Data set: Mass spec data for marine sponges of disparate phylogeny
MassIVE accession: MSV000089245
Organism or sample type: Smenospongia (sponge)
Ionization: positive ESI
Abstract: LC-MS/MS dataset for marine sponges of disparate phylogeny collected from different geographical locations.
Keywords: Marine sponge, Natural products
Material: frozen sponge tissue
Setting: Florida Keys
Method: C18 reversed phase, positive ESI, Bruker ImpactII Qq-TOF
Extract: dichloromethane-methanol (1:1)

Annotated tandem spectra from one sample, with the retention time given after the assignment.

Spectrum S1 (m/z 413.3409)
(95.0855 6%) [C7H11+];(109.1009 5%) [C8H13+];(135.1160 3%) [C10H15+];(145.1012 5%) [C11H13+];(147.0806 3%) [C10H11O+];(149.1323 4%) [C11H17+];(173.0955 75%) [C12H13O+];(174.0991 10%);(175.1113 17%) [C12H15O+];(187.1117 3%) [C13H15O+];(191.1061 69%) [C12H15O2+];(191.1788 14%);(192.1095 9%);(201.1267 4%) [C14H17O+];(213.1270 4%) [C15H17O+];(215.1420 3%) [C15H19O+];(227.1429 3%) [C16H19O+];(241.1573 4%) [C17H21O+];(395.3301 22%) [C28H43O+];(396.3337 6%);(411.3245 23%);(413.3402 100%) [C28H45O2+ precursor]
Spectrum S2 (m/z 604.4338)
(86.0966 10%) [C5H12N+];(104.1068 47%) [C5H14NO+];(124.9990 8%) [C2H6O4P+];(184.0728 100%) [C5H15NO4P+];(185.0762 5%);(421.3664 6%) [C27H49O3+];(463.4146 8%) [C30H55O3+];(604.4326 70%) [C32H63NO7P+ precursor]
Spectrum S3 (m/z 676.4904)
(86.0965 3%);(124.9998 3%);(184.0726 100%) [C5H15NO4P+];(185.0756 5%);(673.4279 9%);(674.4310 3%);(676.4901 28%) [C36H71NO8P+ precursor]
Spectrum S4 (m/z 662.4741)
(86.0964 3%);(124.9992 4%);(184.0723 100%) [C5H15NO4P+];(185.0758 5%);(662.4734 29%) [C35H69NO8P+ precursor]
Spectrum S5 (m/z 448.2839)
(93.0698 3%);(95.0859 3%);(103.0543 2%);(109.1012 2%);(119.0856 2%);(121.0647 100%) [C8H9O+];(122.0682 9%);(138.0547 2%);(152.0703 28%) [C8H10NO2+];(153.0735 2%);(163.1478 3%);(184.0731 4%);(191.1805 3%);(203.1787 4%);(258.1124 29%) [C15H16NO3+];(259.1158 4%);(272.1281 49%) [C16H18NO3+];(273.1316 8%);(448.2849 51%) [C29H38NO3+ precursor]
Spectrum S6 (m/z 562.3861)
(81.0698 9%) [C6H9+];(83.0854 5%) [C6H11+];(91.0538 4%);(93.0695 3%);(95.0854 10%) [C7H11+];(97.0646 3%);(97.1008 4%) [C7H13+];(105.0693 3%);(107.0855 4%);(109.1010 7%) [C8H13+];(119.0851 5%) [C9H11+];(121.1009 4%) [C9H13+];(123.1168 3%);(129.0541 16%) [C6H9O3+];(133.1008 5%) [C10H13+];(191.1786 3%);(329.3199 5%) [C24H41+];(390.3720 3%);(421.3664 100%) [C27H49O3+];(422.3698 30%);(423.3739 4%);(562.3861 12%) [C29H57NO7P+ precursor]
Spectrum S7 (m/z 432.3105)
(93.0699 5%) [C7H9+];(95.0854 7%) [C7H11+];(98.0970 8%) [C6H12N+];(107.0854 7%) [C8H11+];(109.1010 13%) [C8H13+];(119.0847 8%) [C9H11+];(121.1008 8%) [C9H13+];(123.1166 6%) [C9H15+];(133.1008 7%) [C10H13+];(135.1164 6%) [C10H15+];(147.0803 6%) [C10H11O+];(147.1158 5%) [C11H15+];(149.1321 5%) [C11H17+];(151.1115 8%) [C10H15O+];(159.1165 5%) [C12H15+];(179.1424 6%) [C12H19O+];(191.1791 6%);(245.0815 6%);(396.2902 5%) [C26H38NO2+];(414.2996 45%) [C26H40NO3+];(415.3046 12%);(432.3108 100%) [C26H42NO4+ precursor]
Spectrum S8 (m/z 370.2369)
(144.0811 11%) [C10H10N+];(178.0491 29%) [C9H8NO3+];(179.0569 58%) [C9H9NO3+•];(180.0643 26%) [C9H10NO3+];(181.0182 5%);(370.2367 100%) [C23H32NO3+ precursor]
Spectrum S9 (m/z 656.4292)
(184.0725 15%) [C5H15NO4P+];(191.1780 4%);(274.0693 6%);(353.2660 3%) [C21H37O4+];(464.2417 7%) [C21H39NO8P+];(465.2467 3%);(466.2553 3%) [C21H41NO8P+];(656.4286 100%) [C35H63NO8P+ precursor]
Spectrum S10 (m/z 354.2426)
(123.0436 9%) [C7H7O2+];(162.0546 5%) [C9H8NO2+];(163.0623 78%) [C9H9NO2+•];(164.0686 14%);(165.0553 2%);(315.2318 2%);(340.3564 2%);(354.2421 100%) [C23H32NO2+ precursor]
Spectrum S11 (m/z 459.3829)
(81.0699 8%) [C6H9+];(83.0855 21%) [C6H11+];(93.0698 8%) [C7H9+];(95.0855 24%) [C7H11+];(97.1010 31%) [C7H13+];(105.0694 8%) [C8H9+];(107.0852 29%) [C8H11+];(109.1009 19%) [C8H13+];(119.0849 9%) [C9H11+];(121.1006 19%) [C9H13+];(123.1162 10%) [C9H15+];(133.1005 11%) [C10H13+];(135.1165 14%) [C10H15+];(145.1006 18%) [C11H13+];(147.1164 9%) [C11H15+];(149.1318 8%) [C11H17+];(163.1476 17%) [C12H19+];(191.1791 9%);(277.2514 9%) [C19H33O+];(441.3715 100%) [C30H49O2+];(442.3753 31%);(459.3825 34%) [C30H51O3+ precursor]
Spectrum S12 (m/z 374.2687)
(81.0700 8%) [C6H9+];(95.0854 13%) [C7H11+];(109.1008 18%) [C8H13+];(123.0438 100%) [C7H7O2+];(123.1166 12%) [C9H15+];(124.0480 8%);(137.0594 7%) [C8H9O2+];(137.1320 7%) [C10H17+];(149.0601 7%) [C9H9O2+];(151.0750 8%) [C9H11O2+];(165.0542 99%) [C9H9O3+];(165.1631 7%) [C12H21+];(166.0578 10%);(179.0701 25%) [C10H11O3+];(179.1789 14%) [C13H23+];(191.1788 41%);(193.0855 17%) [C11H13O3+];(207.1015 8%) [C12H15O3+];(315.2314 27%) [C21H31O2+];(357.2417 89%) [C23H33O3+];(358.2456 22%);(374.2685 28%) [C23H36NO3+ precursor]
Spectrum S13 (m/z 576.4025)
(81.0699 6%) [C6H9+];(83.0856 3%);(91.0544 3%);(95.0855 10%) [C7H11+];(97.0651 3%);(97.1015 4%);(107.0851 3%);(109.1010 7%) [C8H13+];(119.0856 4%) [C9H11+];(121.1013 4%) [C9H13+];(123.1167 3%);(129.0541 13%) [C6H9O3+];(133.1008 4%) [C10H13+];(191.1788 3%);(343.3357 4%);(404.3890 4%);(421.3666 10%) [C27H49O3+];(422.3708 3%);(435.3823 100%) [C28H51O3+];(436.3861 32%);(437.3911 5%);(576.4017 19%) [C30H59NO7P+ precursor]
Spectrum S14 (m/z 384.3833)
(81.0698 4%) [C6H9+];(95.0854 7%) [C7H11+];(109.1013 5%) [C8H13+];(121.1009 3%) [C9H13+];(135.1164 4%) [C10H15+];(191.1793 12%);(192.1828 2%);(348.3623 3%) [C24H46N+];(366.3728 21%) [C24H48NO+];(367.3763 5%);(382.2366 16%);(384.3824 100%) [C24H50NO2+ precursor]
Spectrum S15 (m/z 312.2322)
(83.0861 2%);(97.1011 2%) [C7H13+];(158.0953 5%) [C11H12N+];(172.0747 3%) [C11H10NO+];(173.0836 2%);(173.1191 7%) [C12H15N+•];(186.0911 18%) [C12H12NO+];(187.0948 3%);(200.1062 14%) [C13H14NO+];(201.1144 49%) [C13H15NO+•];(202.1184 8%);(293.2839 2%);(310.3100 11%);(312.2317 100%) [C21H30NO+ precursor]
Spectrum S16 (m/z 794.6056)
(86.0965 2%);(125.0000 3%);(173.0960 3%);(175.1114 3%);(184.0727 100%) [C5H15NO4P+];(185.0760 7%);(191.1063 21%) [C12H15O2+];(381.3147 13%) [C27H41O+];(382.3193 2%);(399.3252 83%) [C27H43O2+];(400.3291 9%);(411.3252 7%) [C28H43O2+];(794.6038 16%) [C46H85NO7P+ precursor]
Spectrum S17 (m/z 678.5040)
(86.0965 3%);(124.9993 3%);(184.0723 100%) [C5H15NO4P+];(185.0759 5%);(353.2651 9%);(678.5050 12%) [C36H73NO8P+ precursor]
Spectrum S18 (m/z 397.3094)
(69.0702 5%);(95.0856 4%) [C7H11+];(107.0855 3%) [C8H11+];(109.1007 3%) [C8H13+];(111.1162 4%);(145.1005 8%) [C11H13+];(147.0801 5%) [C10H11O+];(149.0952 3%) [C10H13O+];(158.0716 4%);(173.0954 100%) [C12H13O+];(174.0990 12%);(175.1107 17%) [C12H15O+];(176.1143 3%);(187.1110 3%) [C13H15O+];(191.1057 75%) [C12H15O2+];(192.1092 9%);(213.1267 4%) [C15H17O+];(215.1421 5%);(379.2976 17%) [C27H39O+];(380.3015 5%);(381.3131 4%);(397.3084 95%) [C27H41O2+ precursor]
Spectrum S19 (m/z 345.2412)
(81.0696 8%) [C6H9+];(95.0857 22%) [C7H11+];(107.0850 11%) [C8H11+];(109.1013 12%) [C8H13+];(121.1007 10%) [C9H13+];(123.0438 11%) [C7H7O2+];(123.1164 9%) [C9H15+];(125.0592 53%) [C7H9O2+];(135.1169 14%) [C10H15+];(149.1324 12%) [C11H17+];(151.0392 9%) [C8H7O3+];(153.0543 100%) [C8H9O3+];(154.0581 8%);(163.1475 7%) [C12H19+];(191.1790 63%);(192.1831 12%);(313.2146 10%) [C21H29O2+];(325.2166 7%);(326.3417 15%);(343.2313 15%);(343.7063 23%);(345.2419 60%) [C22H33O3+ precursor]
Spectrum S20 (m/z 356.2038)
(81.0696 6%) [C6H9+];(95.0853 11%) [C7H11+];(107.0854 4%) [C8H11+];(109.1010 6%) [C8H13+];(123.0438 12%);(123.1163 9%) [C9H15+];(137.1319 5%) [C10H17+];(151.0627 7%);(164.0157 37%) [C8H6NOS+];(164.0693 8%);(165.0189 5%);(165.0534 4%);(166.0856 33%);(178.0324 5%) [C9H8NOS+];(178.0859 5%);(191.1788 7%);(192.0471 15%) [C10H10NOS+];(218.0623 5%) [C12H12NOS+];(218.1166 15%);(232.0781 8%) [C13H14NOS+];(246.0952 4%) [C14H16NOS+];(356.2032 100%) [C22H30NOS+ precursor]
Spectrum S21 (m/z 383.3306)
(81.0702 6%) [C6H9+];(143.0853 6%) [C11H11+];(145.1011 7%) [C11H13+];(155.0853 6%) [C12H11+];(157.1010 15%) [C12H13+];(159.1165 12%) [C12H15+];(169.1007 9%) [C13H13+];(171.1167 9%) [C13H15+];(173.1324 5%) [C13H17+];(183.1163 11%) [C14H15+];(185.1324 10%) [C14H17+];(197.1322 17%) [C15H17+];(199.1476 11%) [C15H19+];(211.1478 21%) [C16H19+];(213.1631 10%) [C16H21+];(225.1636 11%) [C17H21+];(239.1796 8%) [C18H23+];(253.1948 7%) [C19H25+];(363.3050 6%);(365.3197 48%) [C27H41+];(366.3232 15%);(383.3303 100%) [C27H43O+ precursor]
Spectrum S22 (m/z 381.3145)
(69.0702 27%) [C5H9+];(81.0699 10%) [C6H9+];(95.0856 8%) [C7H11+];(109.1009 11%) [C8H13+];(111.1167 55%) [C8H15+];(157.1007 11%) [C12H13+];(183.1164 8%) [C14H15+];(197.1315 7%) [C15H17+];(199.1474 7%) [C15H19+];(209.1317 7%) [C16H17+];(211.1474 15%) [C16H19+];(213.1634 7%) [C16H21+];(251.1788 31%) [C19H23+];(252.1825 7%);(253.1945 12%) [C19H25+];(269.1897 21%) [C19H25O+];(271.2048 10%) [C19H27O+];(363.3040 38%) [C27H39+];(364.3077 12%);(366.3731 7%);(379.2231 17%);(381.3143 100%) [C27H41O+ precursor]

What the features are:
S1 (413.3409): Likely formula C28H44O2 ([M+H]+, ion C28H45O2+). Likely class: Steroids and steroid derivatives. Retention time: 15.59 min.
Possible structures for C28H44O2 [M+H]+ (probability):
  20% CC(C)C(C)CCC(C)C1CCC2C3=C(CCC21C)C1(C)CCC(O)CC1=CC3=O (in silico)
  80% something else
S2 (604.4338): Ion formula C32H63NO7P+; adduct and structure open. Likely class: Glycerophospholipids. Retention time: 14.72 min.
S3 (676.4904): Level 3: PC 28:1 | C36H70NO8P | [M+H]+. Only the total of carbons and double bonds is known. Retention time: 14.57 min.
S4 (662.4741): [M+H]+ of PC 27:1, C35H68NO8P (rule-based lipid annotation). Retention time: 14.00 min.
S5 (448.2839): Likely formula C29H37NO3 ([M+H]+, ion C29H38NO3+). Likely class: Prenol lipids. Retention time: 13.63 min.
S6 (562.3861): Fragments are those of a lysophosphatidylethanolamine. Mass fits LPE 24:2, C29H56NO7P, as [M+H]+. Retention time: 14.53 min.
S7 (432.3105): Ion formula C26H42NO4+; adduct and structure open. Retention time: 13.61 min.
S8 (370.2369): Likely formula C23H31NO3 ([M+H]+, ion C23H32NO3+). Likely class: Benzoxazoles. Retention time: 14.40 min.
S9 (656.4292): Precursor ion composition C35H63NO8P+; no structure assigned. Retention time: 13.98 min.
S10 (354.2426): Ion formula C23H32NO2+; adduct and structure open. Likely class: Benzoxazoles. Retention time: 15.44 min.
S11 (459.3829): Likely formula C30H50O3 ([M+H]+, ion C30H51O3+). Retention time: 14.39 min.
Possible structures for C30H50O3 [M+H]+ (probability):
  33% Secogorgosterol, CC(C)C(C)C1(C)CC1C(C)C1CCC(C2CC=C3CC(O)CCC3(C)C2=O)C1(C)CCO
  67% something else
S12 (374.2687): Ion formula C23H36NO3+; adduct and structure open. Retention time: 15.25 min.
S13 (576.4025): Ion formula C30H59NO7P+; adduct and structure open. Likely class: Glycerophospholipids. Retention time: 15.26 min.
S14 (384.3833): Likely formula C24H49NO2 ([M+H]+, ion C24H50NO2+). Retention time: 15.26 min.
S15 (312.2322): Likely formula C21H29NO ([M+H]+, ion C21H30NO+). Retention time: 15.87 min.
Possible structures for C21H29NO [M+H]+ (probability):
  10% Seco-pseudopteroxazole, CC(C)=CCCC(C)C1CCC(C)c2c1cc(C)c1ncoc21
  90% something else
S16 (794.6056): ether phosphatidylcholine; PC O-38:5; C46H84NO7P; [M+H]+. Retention time: 15.06 min.
S17 (678.5040): Level 3: PC 28:0 | C36H72NO8P | [M+H]+. Sum composition; the individual chains are not resolved. Retention time: 13.98 min.
S18 (397.3094): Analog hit: Ergosterol peroxide | CC(C)C(C)C=CC(C)C1CCC2C1(C)CCC1C23C=CC2(CC(O)CCC12C)OO3 | [M+H-H2O]+ | delta -14.0157 | -CH2. That gives C27H41O2+. Treat the relationship as a lead only. Retention time: 14.36 min.
S19 (345.2412): Likely formula C22H32O3 ([M+H]+, ion C22H33O3+). Retention time: 13.68 min.
Possible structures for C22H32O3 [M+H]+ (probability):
  8% COc1ccc(O)c(O)c1CC1(C)C2=C(CCC1C)C(C)(C)CCC2
  7% COc1ccc(O)c(O)c1CC1C(C)=CCC2C(C)(C)CCCC12C
  7% Strongylin A, COc1ccc(O)c2c1CC1(C)C(C)CCC3C(C)(C)CCCC31O2
  78% something else
S20 (356.2038): Likely formula C22H29NOS ([M+H]+, ion C22H30NOS+). Likely class: Benzothiazoles. Retention time: 14.22 min.
Possible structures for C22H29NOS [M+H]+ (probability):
  30% CC1=CCCC2C1(C)CCC(C)C2(C)Cc1cc2scnc2cc1O
  11% CC1(C)CCCC2(C)C1CCC1(C)c3c(C#N)cc(O)cc3SCC12
  59% something else
S21 (383.3306): Ion formula C27H43O+; adduct and structure open. Likely class: Steroids and steroid derivatives. Retention time: 16.04 min.
Possible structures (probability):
  8% CC(C)CCCC(C)C1CC=C2C3=C(CCC21C)C1(C)CCC(O)CC1=CC3 as [M+H]+
  6% CC(C)CCCC(C)C1CCC2C3C(O)C=C4CC(O)CCC4(C)C3CC(O)C12C as [M+H-2H2O]+
  86% something else
S22 (381.3145): Ion formula C27H41O+; adduct and structure open. Likely class: Steroids and steroid derivatives. Retention time: 15.39 min.
